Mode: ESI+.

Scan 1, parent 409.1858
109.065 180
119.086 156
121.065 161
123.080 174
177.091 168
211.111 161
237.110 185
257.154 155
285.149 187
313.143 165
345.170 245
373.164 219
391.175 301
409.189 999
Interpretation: No annotation. RT = 6.9 min

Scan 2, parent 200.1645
88.112 856 C5H14N+
98.060 66 C5H8NO+
112.076 112 C6H10NO+ (C5H12O lost)
126.128 146 C8H16N+ (C3H6O2 lost)
128.951 119
135.945 37
146.961 95
153.956 39
158.962 49
168.138 106 C10H18NO+ (CH4O lost)
200.164 999 precursor
Interpretation: Ion formula C11H22NO2+; adduct and structure open. (p = 0.99). RT = 7.3 min

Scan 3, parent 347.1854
173.133 207 C13H17+
201.127 366 C14H17O+
227.106 167 C15H15O2+
229.122 250 C15H17O2+
241.159 233 C17H21O+
269.154 279 C18H21O2+ (C2H6O3 lost)
283.169 324 C19H23O2+ (CH2O2 + H2O lost)
287.164 198 C18H23O3+ (C2H4O2 lost)
301.143 154 C18H21O4+ (C2H6O lost)
301.180 177 C19H25O3+ (CH2O2 lost)
311.164 288 C20H23O3+ (2 H2O lost)
329.137 171
329.175 453 C20H25O4+ (H2O lost)
347.184 999 precursor
Interpretation: Ion formula C20H27O5+; adduct and structure open. (p = 1.00). RT = 6.8 min

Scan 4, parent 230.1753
81.070 41 C6H9+
93.070 59 C7H9+
95.086 44 C7H11+
97.065 67 C6H9O+
107.086 74 C8H11+
135.117 330 C10H15+ (C2H9NO3 lost)
152.143 173 C10H18N+ (C2H6O3 lost)
153.127 226 C10H17O+ (C2H7NO2 lost)
163.112 71 C11H15O+ (CH9NO2 lost)
170.154 83 C10H20NO+ (C2H4O2 lost)
180.138 62 C11H18NO+ (CH6O2 lost)
198.149 999 C11H20NO2+ (CH4O lost)
Interpretation: Ion C12H24NO3+, likely [M+H]+ of C12H23NO3; structure open. Class: Fatty Acyls. (p = 1.00). RT = 7.4 min

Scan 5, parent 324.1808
109.101 102 C8H13+
121.101 223 C9H13+
141.055 49 C7H9O3+
151.039 108 C8H7O3+
215.143 60 C15H19O+
217.158 48 C15H21O+
243.139 112 C16H19O2+ (CH7NO3 lost)
261.149 903 C16H21O3+ (CH5NO2 lost)
283.132 58
289.144 105 C17H21O4+ (H2O + NH3 lost)
289.180 81
307.154 999 C17H23O5+ (NH3 lost)
324.182 122 precursor
Interpretation: Ion formula C17H26NO5+; adduct and structure open. (p = 1.00). RT = 6.9 min

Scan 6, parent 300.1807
89.060 84 C4H9O2+
107.086 75 C8H11+
113.060 94 C6H9O2+
123.081 62 C8H11O+
133.086 71 C6H13O3+
181.086 213 C10H13O3+
181.122 110 C11H17O2+
205.122 103 C13H17O2+ (C2H9NO3 lost)
207.102 87 C12H15O3+ (C3H11NO2 lost)
223.133 310 C13H19O3+ (C2H7NO2 lost)
225.112 147 C12H17O4+ (C3H9NO lost)
247.134 96 C15H19O3+ (2 H2O + NH3 lost)
265.144 545 C15H21O4+ (H2O + NH3 lost)
283.154 999 C15H23O5+ (NH3 lost)
Interpretation: Ion C15H26NO5+, likely [M+NH4]+ of C15H22O5; structure open. (p = 0.97). RT = 6.8 min

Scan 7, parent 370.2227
187.112 56 C13H15O+
205.122 116 C13H17O2+
215.107 49
233.118 135
251.128 120 C14H19O4+
289.180 46 C18H25O3+ (CH7NO3 lost)
296.331 81
307.154 45 C17H23O5+ (C2H9NO lost)
317.175 62 C19H25O4+ (2 H2O + NH3 lost)
335.152 50
335.185 999 C19H27O5+ (H2O + NH3 lost)
353.158 59
353.196 121 C19H29O6+ (NH3 lost)
370.222 51 precursor
Interpretation: Ion C19H32NO6+, likely [M+NH4]+ of C19H28O6; structure open. (p = 0.97). RT = 7.4 min

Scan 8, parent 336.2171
97.065 114 C6H9O+
105.070 124 C8H9+
107.085 124 C8H11+
119.086 69 C9H11+
142.122 132 C8H16NO+
262.217 148 C17H28NO+ (C2H2O3 lost)
272.201 216 C18H26NO+ (CH2O2 + H2O lost)
283.133 73
290.212 999 C18H28NO2+ (CH2O2 lost)
300.197 95
301.143 168
318.207 812 C19H28NO3+ (H2O lost)
319.154 275
336.217 893 precursor
Interpretation: Ion formula C19H30NO4+; adduct and structure open. (p = 1.00). RT = 6.8 min

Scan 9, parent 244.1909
81.070 79 C6H9+
83.086 65 C6H11+
95.086 64 C7H11+
97.101 47 C7H13+
107.086 59 C8H11+
121.101 57 C9H13+
163.148 144 C12H19+ (CH7NO3 lost)
173.133 45 C13H17+ (H9NO3 lost)
180.175 282 C12H22N+ (CH2O2 + H2O lost)
181.159 58 C12H21O+ (CH5NO2 lost)
198.185 56 C12H24NO+ (CH2O2 lost)
208.170 61 C13H22NO+ (2 H2O lost)
226.180 999 C13H24NO2+ (H2O lost)
Interpretation: Ion C13H26NO3+, likely [M+H]+ of C13H25NO3; structure open. Class: Fatty Acyls. (p = 0.99). RT = 7.4 min.
Chance of each structure for C13H25NO3 [M+H]+: 13-amino-13-oxotridecanoic acid, NC(=O)CCCCCCCCCCCC(=O)O (in silico), p=21% | something else, p=79%

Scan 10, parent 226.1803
81.070 245 C6H9+
83.086 215 C6H11+
93.070 105 C7H9+
95.086 204 C7H11+
97.101 143 C7H13+
107.086 181 C8H11+
121.101 154 C9H13+
124.112 83 C8H14N+
163.148 319 C12H19+ (CH5NO2 lost)
180.175 734 C12H22N+ (CH2O2 lost)
181.159 118 C12H21O+ (CH3NO lost)
198.185 104
208.170 92 C13H22NO+ (H2O lost)
226.180 999 precursor
Interpretation: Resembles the [M+H-H2O]+ spectrum of Brassylic acid (O=C(O)CCCCCCCCCCCC(=O)O, m/z 227.1642); the precursor differs by +HN -O. That gives C13H24NO2+. Most simply O replaced by NH (such as acid to amide), position undetermined. The formula is firmer than the structure. Co-elutes with scan 9, which gives this ion as a fragment: possibly formed in the source. RT = 7.4 min

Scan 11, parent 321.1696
107.085 101 C8H11+
145.101 126 C11H13+
159.117 125 C12H15+
187.148 106 C14H19+
215.108 116
215.143 124 C15H19O+
243.138 128 C16H19O2+ (C2H6O3 lost)
257.154 216 C17H21O2+ (CH2O2 + H2O lost)
261.149 114 C16H21O3+ (C2H4O2 lost)
275.164 190 C17H23O3+ (CH2O2 lost)
285.149 174 C18H21O3+ (2 H2O lost)
303.123 118
303.159 344 C18H23O4+ (H2O lost)
321.169 999 precursor
Interpretation: Ion formula C18H25O5+; adduct and structure open. (p = 1.00). RT = 6.8 min

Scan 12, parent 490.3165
93.070 38 C7H9+
110.097 724 C7H12N+
416.316 92 C26H42NO3+ (C2H2O3 lost)
472.306 373 C28H42NO5+ (H2O lost)
490.317 999 precursor
Interpretation: Ion formula C28H44NO6+; adduct and structure open. (p = 1.00). RT = 7.1 min

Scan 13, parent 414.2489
83.049 346 C5H7O+
95.049 322 C6H7O+
95.086 269 C7H11+
109.065 261 C7H9O+
123.080 202 C8H11O+
125.060 379 C7H9O2+
137.096 201 C9H13O+
139.112 232 C9H15O+
143.070 474 C7H11O3+
165.091 585 C10H13O2+
183.102 999 C10H15O3+
201.112 394 C10H17O4+
214.144 283 C11H20NO3+
285.185 199 C19H25O2+
Interpretation: Ion formula C21H36NO7+; adduct and structure open. (p = 1.00). RT = 7.0 min

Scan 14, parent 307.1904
136.076 157
141.054 201 C7H9O3+
159.117 143 C12H15+
165.091 161 C10H13O2+
201.127 159 C14H17O+
229.123 140 C15H17O2+ (C3H10O2 lost)
231.138 403 C15H19O2+ (C3H8O2 lost)
233.117 144 C14H17O3+ (C4H10O lost)
249.149 306 C15H21O3+ (C3H6O lost)
271.169 179 C18H23O2+ (2 H2O lost)
275.140 321
289.144 225
289.180 247 C18H25O3+ (H2O lost)
307.191 999 precursor
Interpretation: Ion formula C18H27O4+; adduct and structure open. (p = 1.00). RT = 7.2 min

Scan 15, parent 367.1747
229.123 90 C15H17O2+
237.110 130
243.138 104 C16H19O2+
257.153 95 C17H21O2+
271.133 87 C17H19O3+ (C2H8O4 lost)
285.149 104 C18H21O3+ (CH6O4 lost)
289.144 93 C17H21O4+ (C2H6O3 lost)
303.159 146 C18H23O4+ (CH2O2 + H2O lost)
321.169 101 C18H25O5+ (CH2O2 lost)
331.154 139 C19H23O5+ (2 H2O lost)
332.158 88
349.165 181 C19H25O6+ (H2O lost)
350.167 121
367.177 999 precursor
Interpretation: Ion C19H27O7+, likely [M+H]+ of C19H26O7; structure open. (p = 0.92). RT = 6.7 min

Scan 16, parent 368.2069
101.060 540 C5H9O2+
245.154 113 C16H21O2+
259.169 131 C17H23O2+
273.148 143 C17H21O3+ (C2H9NO3 lost)
287.164 975 C18H23O3+ (CH7NO3 lost)
291.159 116 C17H23O4+ (C2H7NO2 lost)
301.143 112 C18H21O4+ (CH9NO2 lost)
305.175 245 C18H25O4+ (CH5NO2 lost)
315.159 269 C19H23O4+ (2 H2O + NH3 lost)
333.133 155
333.169 999 C19H25O5+ (H2O + NH3 lost)
351.143 182
351.181 468 C19H27O6+ (NH3 lost)
368.207 217 precursor
Interpretation: Ion C19H30NO6+, likely [M+NH4]+ of C19H26O6; structure open. (p = 0.97). RT = 7.0 min

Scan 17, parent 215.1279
83.049 305 C5H7O+
97.065 45 C6H9O+
101.060 999 C5H9O2+
111.044 976 C6H7O2+
123.080 90 C8H11O+ (C3H8O3 lost)
129.055 939 C6H9O3+ (C5H10O lost)
147.065 540 C6H11O4+ (C5H8 lost)
179.107 64 C11H15O2+ (2 H2O lost)
197.117 49 C11H17O3+ (H2O lost)
215.128 600 precursor
Interpretation: Ion formula C11H19O4+; adduct and structure open. (p = 1.00). RT = 7.5 min

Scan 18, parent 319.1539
145.101 108 C11H13+
171.117 146 C13H15+
185.132 109 C14H17+
199.111 160 C14H15O+
213.127 169 C15H17O+
227.143 161 C16H19O+ (C2H4O4 lost)
241.123 232 C16H17O2+ (C2H6O3 lost)
255.138 300 C17H19O2+ (CH2O2 + H2O lost)
259.133 180 C16H19O3+ (C2H4O2 lost)
273.149 246 C17H21O3+ (CH2O2 lost)
283.133 131 C18H19O3+ (2 H2O lost)
301.143 440 C18H21O4+ (H2O lost)
301.179 130
319.153 999 precursor
Interpretation: Ion formula C18H23O5+; adduct and structure open. (p = 1.00). RT = 7.0 min

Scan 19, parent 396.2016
100.039 448
170.154 612 C10H20NO+
182.117 526 C10H16NO2+
198.149 999 C11H20NO2+
287.164 268 C18H23O3+
301.144 376 C18H21O4+ (C2H9NO3 lost)
309.181 475
315.159 453 C19H23O4+ (CH7NO3 lost)
319.154 342 C18H23O5+ (C2H7NO2 lost)
333.169 424 C19H25O5+ (CH5NO2 lost)
343.154 485 C20H23O5+ (2 H2O + NH3 lost)
355.152 298
361.165 946 C20H25O6+ (H2O + NH3 lost)
379.175 890 C20H27O7+ (NH3 lost)
Interpretation: Ion formula C20H30NO7+; adduct and structure open. (p = 1.00). RT = 6.9 min

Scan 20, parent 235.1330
123.081 64 C8H11O+
131.049 49 C9H7O+
147.117 69 C11H15+ (C3H4O3 lost)
151.075 358 C9H11O2+ (C5H8O lost)
175.076 49 C11H11O2+ (C3H8O lost)
175.112 91 C12H15O+ (C2H4O2 lost)
176.047 160
177.091 488 C11H13O2+ (C3H6O lost)
179.070 214 C10H11O3+ (C4H8 lost)
189.127 65 C13H17O+ (CH2O2 lost)
191.070 59 C11H11O3+ (C3H8 lost)
193.122 54 C12H17O2+ (C2H2O lost)
217.123 83 C14H17O2+ (H2O lost)
235.133 999 precursor
Interpretation: Ion formula C14H19O3+; adduct and structure open. (p = 1.00). RT = 7.2 min

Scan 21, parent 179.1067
81.070 16 C6H9+ (C5H6O2 lost)
91.054 30 C7H7+ (C4H8O2 lost)
93.070 33 C7H9+ (C4H6O2 lost)
105.070 87 C8H9+ (C3H6O2 lost)
107.086 70 C8H11+ (C3H4O2 lost)
119.086 42 C9H11+ (C2H4O2 lost)
133.101 375 C10H13+ (CH2O2 lost)
137.060 21 C8H9O2+ (C3H6 lost)
137.096 25 C9H13O+ (C2H2O lost)
143.086 32 C11H11+ (2 H2O lost)
151.075 51 C9H11O2+ (C2H4 lost)
151.112 28 C10H15O+ (CO lost)
161.096 197 C11H13O+ (H2O lost)
179.107 999 precursor
Interpretation: Ion formula C11H15O2+; adduct and structure open. (p = 1.00). RT = 7.4 min

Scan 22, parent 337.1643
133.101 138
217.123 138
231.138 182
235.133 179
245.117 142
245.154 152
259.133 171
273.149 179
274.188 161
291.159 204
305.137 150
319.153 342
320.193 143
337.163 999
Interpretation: Unknown. RT = 7.4 min

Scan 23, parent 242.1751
100.112 103 C6H14N+
182.154 546 C11H20NO+ (C2H4O2 lost)
210.149 999 C12H20NO2+ (CH4O lost)
242.175 286 precursor
Interpretation: Ion C13H24NO3+, likely [M+H]+ of C13H23NO3; structure open. (p = 0.99). RT = 7.1 min

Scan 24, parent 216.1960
81.070 278 C6H9+
83.086 460 C6H11+
93.070 149 C7H9+
95.086 197 C7H11+
97.065 178 C6H9O+
97.101 387 C7H13+
107.086 320 C8H11+
111.080 169 C7H11O+
121.101 257 C9H13+ (C3H13NO2 lost)
125.096 157
163.148 999 C12H19+ (2 H2O + NH3 lost)
181.159 502 C12H21O+ (H2O + NH3 lost)
198.185 254 C12H24NO+ (H2O lost)
216.196 113 precursor
Interpretation: Ion formula C12H26NO2+; adduct and structure open. (p = 1.00). RT = 6.8 min

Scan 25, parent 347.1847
107.086 79 C8H11+
157.101 64 C12H13+
159.080 57 C11H11O+
171.117 61 C13H15+
227.107 61 C15H15O2+
255.138 64 C17H19O2+ (C3H8O3 lost)
269.153 72 C18H21O2+ (C2H6O3 lost)
283.169 156 C19H23O2+ (CH2O2 + H2O lost)
287.164 71 C18H23O3+ (C2H4O2 lost)
301.180 126 C19H25O3+ (CH2O2 lost)
311.164 91 C20H23O3+ (2 H2O lost)
329.138 87
329.174 264 C20H25O4+ (H2O lost)
347.184 999 precursor
Interpretation: Ion formula C20H27O5+; adduct and structure open. (p = 1.00). RT = 7.5 min

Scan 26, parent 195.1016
93.070 150 C7H9+
107.086 184 C8H11+ (C3H4O3 lost)
111.080 136 C7H11O+ (C4H4O2 lost)
119.086 130 C9H11+ (C2H4O3 lost)
121.065 134 C8H9O+ (C3H6O2 lost)
121.101 451 C9H13+ (C2H2O3 lost)
135.080 133 C9H11O+ (C2H4O2 lost)
137.096 562 C9H13O+ (C2H2O2 lost)
139.039 141 C7H7O3+ (C4H8 lost)
149.133 160
153.091 171 C9H13O2+ (C2H2O lost)
177.091 144 C11H13O2+ (H2O lost)
177.127 235
195.101 999 precursor
Interpretation: Ion C11H15O3+, likely [M+H]+ of C11H14O3; structure open. (p = 0.92). RT = 6.7 min

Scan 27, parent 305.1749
173.096 999 C12H13O+
191.107 70 C12H15O2+
195.102 73 C11H15O3+
201.127 44 C14H17O+
207.102 51 C12H15O3+ (C6H10O lost)
227.143 66 C16H19O+ (C2H6O3 lost)
245.154 258 C16H21O2+ (C2H4O2 lost)
287.164 62 C18H23O3+ (H2O lost)
305.174 110 precursor
Interpretation: Ion formula C18H25O4+; adduct and structure open. (p = 1.00). RT = 7.4 min

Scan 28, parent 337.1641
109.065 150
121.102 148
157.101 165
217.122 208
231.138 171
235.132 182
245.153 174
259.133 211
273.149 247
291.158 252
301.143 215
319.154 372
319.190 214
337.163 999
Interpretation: Unassigned. RT = 7.2 min

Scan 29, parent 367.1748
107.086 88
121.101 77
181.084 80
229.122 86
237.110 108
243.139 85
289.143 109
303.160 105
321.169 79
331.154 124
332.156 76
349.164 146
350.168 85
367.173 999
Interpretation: Unknown. RT = 6.8 min

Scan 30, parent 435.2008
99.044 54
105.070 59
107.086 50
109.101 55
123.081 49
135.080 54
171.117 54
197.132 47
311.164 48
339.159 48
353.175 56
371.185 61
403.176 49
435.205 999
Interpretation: Not annotated. RT = 7.4 min

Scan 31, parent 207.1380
93.070 185 C7H9+
107.086 296 C8H11+
109.065 230 C7H9O+ (C6H10O lost)
109.101 652 C8H13+ (C5H6O2 lost)
119.086 209 C9H11+ (C4H8O2 lost)
123.080 241 C8H11O+ (C5H8O lost)
147.080 187 C10H11O+ (C3H8O lost)
147.117 561 C11H15+ (C2H4O2 lost)
151.075 814 C9H11O2+ (C4H8 lost)
161.133 261 C12H17+ (CH2O2 lost)
165.127 703 C11H17O+ (C2H2O lost)
179.143 283 C12H19O+ (CO lost)
189.127 567 C13H17O+ (H2O lost)
207.138 999 precursor
Interpretation: Ion formula C13H19O2+; adduct and structure open. (p = 1.00). RT = 7.2 min

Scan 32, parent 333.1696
171.117 191 C13H15+
185.133 129 C14H17+
187.111 107 C13H15O+
227.144 118 C16H19O+
241.122 105 C16H17O2+ (C3H8O3 lost)
255.140 119
269.154 264 C18H21O2+ (CH2O2 + H2O lost)
273.149 148 C17H21O3+ (C2H4O2 lost)
287.164 329 C18H23O3+ (CH2O2 lost)
297.148 158 C19H21O3+ (2 H2O lost)
315.122 113
315.159 340 C19H23O4+ (H2O lost)
315.197 112
333.169 999 precursor
Interpretation: Ion formula C19H25O5+; adduct and structure open. (p = 1.00). RT = 7.0 min

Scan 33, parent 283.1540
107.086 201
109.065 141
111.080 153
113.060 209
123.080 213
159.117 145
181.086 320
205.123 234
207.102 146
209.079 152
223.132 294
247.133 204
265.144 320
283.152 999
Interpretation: Unassigned. RT = 6.8 min

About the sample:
Source given for the study: environmental samples
MS platform: Q Exactive
Run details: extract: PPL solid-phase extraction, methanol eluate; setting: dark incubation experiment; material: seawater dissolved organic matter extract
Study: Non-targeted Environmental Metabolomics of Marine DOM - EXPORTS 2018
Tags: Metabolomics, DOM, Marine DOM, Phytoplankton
